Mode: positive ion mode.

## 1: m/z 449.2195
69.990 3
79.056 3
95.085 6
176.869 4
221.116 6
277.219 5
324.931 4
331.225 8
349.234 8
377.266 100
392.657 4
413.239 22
Unknown. It comes off at 7.9 min.

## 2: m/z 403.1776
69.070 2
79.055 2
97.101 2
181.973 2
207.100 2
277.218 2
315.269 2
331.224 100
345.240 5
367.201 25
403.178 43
Unknown. It comes off at 7.9 min.

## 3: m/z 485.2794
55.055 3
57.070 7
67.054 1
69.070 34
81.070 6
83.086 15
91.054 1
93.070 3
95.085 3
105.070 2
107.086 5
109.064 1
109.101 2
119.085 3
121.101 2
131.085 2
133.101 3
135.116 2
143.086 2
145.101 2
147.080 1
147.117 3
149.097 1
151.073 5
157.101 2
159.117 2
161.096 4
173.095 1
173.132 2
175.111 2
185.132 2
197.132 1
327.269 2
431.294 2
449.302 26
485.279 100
Ion C28H43ClNaO3+, likely [M+Na]+ of C28H43ClO3; structure open. Likely class: Steroids and steroid derivatives. Estimated probability 0.97. It comes off at 8.1 min.
Peak assignments: 55.055 C4H7+; 57.070 C4H9+; 67.054 C5H7+; 69.070 C5H9+; 81.070 C6H9+; 83.086 C6H11+; 91.054 C7H7+; 93.070 C7H9+; 95.085 C7H11+; 105.070 C8H9+; 107.086 C8H11+; 109.064 C7H9O+; 109.101 C8H13+; 119.085 C9H11+; 131.085 C10H11+; 143.086 C11H11+; 145.101 C11H13+; 149.097 C10H13O+; 151.073 C7H12NaO2+; 157.101 C12H13+; 159.117 C12H15+; 161.096 C11H13O+; 173.132 C13H17+; 175.111 C12H15O+; 185.132 C14H17+; 327.269 C23H35O+; 449.302 C28H42NaO3+ (HCl lost); 485.279 precursor
Candidates for C28H43ClO3 [M+Na]+, with the chance of each: Yonarasterol G, CC(C)C(C)C=CC(C)C1CCC2C3CC(Cl)C4(O)CC=CC(=O)C4(C)C3C(O)CC12C, p=0.19; none of these, p=0.81

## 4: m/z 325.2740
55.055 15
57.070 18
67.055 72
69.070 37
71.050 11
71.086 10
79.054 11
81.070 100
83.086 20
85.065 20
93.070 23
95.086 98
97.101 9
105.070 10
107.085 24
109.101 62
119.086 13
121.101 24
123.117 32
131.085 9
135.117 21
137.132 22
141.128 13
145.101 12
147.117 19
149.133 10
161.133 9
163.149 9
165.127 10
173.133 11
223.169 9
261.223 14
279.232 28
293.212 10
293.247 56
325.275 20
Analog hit: FA 18:3 ethyl ester | [M+H]+ | delta +18.0106 | +H2O. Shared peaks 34, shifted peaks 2. Ion formula C20H37O3+. Reads as water added: a hydrated form, or a less dehydrated ion of the same compound. The link is tentative. It comes off at 8.1 min.
Peak assignments: 55.055 C4H7+; 57.070 C4H9+; 67.055 C5H7+; 69.070 C5H9+; 79.054 C6H7+; 81.070 C6H9+; 83.086 C6H11+; 85.065 C5H9O+; 93.070 C7H9+; 95.086 C7H11+; 97.101 C7H13+; 105.070 C8H9+; 107.085 C8H11+; 109.101 C8H13+; 119.086 C9H11+; 123.117 C9H15+; 131.085 C10H11+; 137.132 C10H17+; 141.128 C9H17O+; 145.101 C11H13+; 149.133 C11H17+; 161.133 C12H17+; 163.149 C12H19+; 165.127 C11H17O+; 173.133 C13H17+; 279.232 C18H31O2+ (C2H6O lost); 325.275 precursor

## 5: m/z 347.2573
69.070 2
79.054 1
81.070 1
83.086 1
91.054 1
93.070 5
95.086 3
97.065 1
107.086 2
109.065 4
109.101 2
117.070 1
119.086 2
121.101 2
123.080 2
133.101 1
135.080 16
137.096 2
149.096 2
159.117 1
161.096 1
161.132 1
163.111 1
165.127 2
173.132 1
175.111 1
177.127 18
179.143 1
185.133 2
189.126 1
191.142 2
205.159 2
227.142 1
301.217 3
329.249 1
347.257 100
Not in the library, but it fragments like FA 18:4 ethyl ester offset by +42.0106 = +C2H2O. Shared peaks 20, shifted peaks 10. Ion C22H35O3+, neutral C22H34O3. The link is tentative. It comes off at 8.2 min.
Peak assignments: 69.070 C5H9+; 79.054 C6H7+; 81.070 C6H9+; 83.086 C6H11+; 91.054 C7H7+; 93.070 C7H9+; 95.086 C7H11+; 97.065 C6H9O+; 107.086 C8H11+; 109.065 C7H9O+; 109.101 C8H13+; 117.070 C9H9+; 119.086 C9H11+; 123.080 C8H11O+; 135.080 C9H11O+; 137.096 C9H13O+; 149.096 C10H13O+; 159.117 C12H15+; 161.096 C11H13O+; 161.132 C12H17+; 163.111 C11H15O+; 165.127 C11H17O+; 173.132 C13H17+; 175.111 C12H15O+; 177.127 C12H17O+; 185.133 C14H17+; 189.126 C13H17O+; 191.142 C13H19O+; 205.159 C14H21O+; 301.217 C20H29O2+ (C2H6O lost); 347.257 precursor

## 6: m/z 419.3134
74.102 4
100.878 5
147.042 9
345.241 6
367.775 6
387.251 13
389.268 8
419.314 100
Unknown. It comes off at 8.2 min.

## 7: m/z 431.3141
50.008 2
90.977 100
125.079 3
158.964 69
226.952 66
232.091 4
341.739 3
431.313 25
Unassigned. It comes off at 8.5 min.

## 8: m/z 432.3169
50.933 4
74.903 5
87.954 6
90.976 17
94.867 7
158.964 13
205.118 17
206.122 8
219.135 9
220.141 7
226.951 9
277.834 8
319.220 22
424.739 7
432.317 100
No annotation. It comes off at 8.6 min.

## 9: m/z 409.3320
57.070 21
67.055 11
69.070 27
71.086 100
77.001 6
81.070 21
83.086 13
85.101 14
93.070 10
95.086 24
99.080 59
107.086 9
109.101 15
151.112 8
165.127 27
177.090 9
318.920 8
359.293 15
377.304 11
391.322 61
The ion is C25H45O4+. Estimated probability 0.98. It comes off at 8.6 min.
Peak assignments: 57.070 C4H9+; 67.055 C5H7+; 69.070 C5H9+; 71.086 C5H11+; 81.070 C6H9+; 83.086 C6H11+; 85.101 C6H13+; 93.070 C7H9+; 95.086 C7H11+; 99.080 C6H11O+; 107.086 C8H11+; 109.101 C8H13+; 151.112 C10H15O+; 165.127 C11H17O+; 177.090 C11H13O2+

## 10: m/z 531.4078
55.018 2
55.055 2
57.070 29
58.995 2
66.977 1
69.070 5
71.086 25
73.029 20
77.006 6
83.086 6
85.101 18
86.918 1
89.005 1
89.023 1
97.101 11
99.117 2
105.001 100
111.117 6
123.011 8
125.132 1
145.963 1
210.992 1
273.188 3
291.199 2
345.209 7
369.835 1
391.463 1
C30H58O5S, [M+H]+: C(=O)(CCSCCC(=O)OCCCCCCCCCCCC)OCCCCCCC(O)CCCCC or an isomer (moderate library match). The spectrum does not place double bonds or branches. Compound class: Organic acids and derivatives > Carboxylic acids and derivatives. It comes off at 9.8 min.
Peak assignments: 71.086 C5H11+; 73.029 C3H5O2+; 77.006 C2H5OS+; 83.086 C6H11+; 85.101 C6H13+; 89.005 C3H5OS+; 97.101 C7H13+; 99.117 C7H15+; 105.001 C3H5O2S+; 111.117 C8H15+; 123.011 C3H7O3S+; 125.132 C9H17+; 273.188 C15H29O2S+; 291.199 C15H31O3S+; 345.209 C18H33O4S+

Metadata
Source given for the study: environmental samples
Instrument: Q Exactive
Sample: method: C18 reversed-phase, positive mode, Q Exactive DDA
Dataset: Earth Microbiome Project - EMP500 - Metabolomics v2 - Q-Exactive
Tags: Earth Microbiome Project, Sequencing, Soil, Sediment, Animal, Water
